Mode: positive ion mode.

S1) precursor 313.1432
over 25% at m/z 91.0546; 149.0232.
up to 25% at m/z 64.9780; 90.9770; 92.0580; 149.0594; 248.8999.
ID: Fragments: 149.0594 C9H9O2+, 149.0232 C8H5O3+, 91.0546 C7H7+. Benzyl butyl phthalate, CCCCOC(=O)c1ccccc1C(=O)OCc1ccccc1 or a close isomer (C19H20O4, [M+H]+). Likely class: Benzene and substituted derivatives. RT 5.7 min.
Chance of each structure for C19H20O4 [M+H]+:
  Benzyl butyl phthalate, CCCCOC(=O)c1ccccc1C(=O)OCc1ccccc1 (0.92)
  other (0.08)

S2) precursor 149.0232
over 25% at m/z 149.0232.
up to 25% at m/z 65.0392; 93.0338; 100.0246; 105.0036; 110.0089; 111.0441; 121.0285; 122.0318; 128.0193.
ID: Main product ions: 121.0285 C7H5O2+, 93.0338 C6H5O+, 65.0392 C5H5+. The ion is C8H5O3+. May be an in-source fragment. RT 5.7 min.

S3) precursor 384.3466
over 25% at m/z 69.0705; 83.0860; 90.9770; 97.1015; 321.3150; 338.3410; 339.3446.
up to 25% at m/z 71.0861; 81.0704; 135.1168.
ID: Peaks explained: 338.3410 C22H44NO+, 83.0860 C6H11+. Likely formula C23H45NO3 ([M+H]+, ion C23H46NO3+). RT 7.0 min.

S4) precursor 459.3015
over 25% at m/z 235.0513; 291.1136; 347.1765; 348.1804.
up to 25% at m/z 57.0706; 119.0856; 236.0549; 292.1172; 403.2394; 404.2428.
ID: Fragments: 347.1765 C20H28O3P+, 291.1136 C16H20O3P+, 235.0513 C12H12O3P+. Likely formula C28H43O3P ([M+H]+, ion C28H44O3P+). Likely class: Benzene and substituted derivatives. RT 7.5 min.
Chance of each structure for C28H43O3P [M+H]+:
  bis(2,4-ditert-butylphenyl) hydrogen phosphite, CC(C)(C)c1ccc(OP(O)Oc2ccc(C(C)(C)C)cc2C(C)(C)C)c(C(C)(C)C)c1 (0.49)
  bis(3,5-ditert-butylphenyl) hydrogen phosphite, CC(C)(C)c1cc(OP(O)Oc2cc(C(C)(C)C)cc(C(C)(C)C)c2)cc(C(C)(C)C)c1 (0.03)
  bis(3,4-ditert-butylphenyl) hydrogen phosphite, CC(C)(C)c1ccc(OP(O)Oc2ccc(C(C)(C)C)c(C(C)(C)C)c2)cc1C(C)(C)C (0.03)
  other (0.45)

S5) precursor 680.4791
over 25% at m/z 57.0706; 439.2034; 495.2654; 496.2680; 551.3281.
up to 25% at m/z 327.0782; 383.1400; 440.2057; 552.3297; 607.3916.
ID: The ion is C42H67NO4P+. Another ion of the same compound would help confirm this. RT 8.2 min.

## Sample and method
Organism: Homo sapiens
Instrument: Q Exactive
Material: blood plasma
Project: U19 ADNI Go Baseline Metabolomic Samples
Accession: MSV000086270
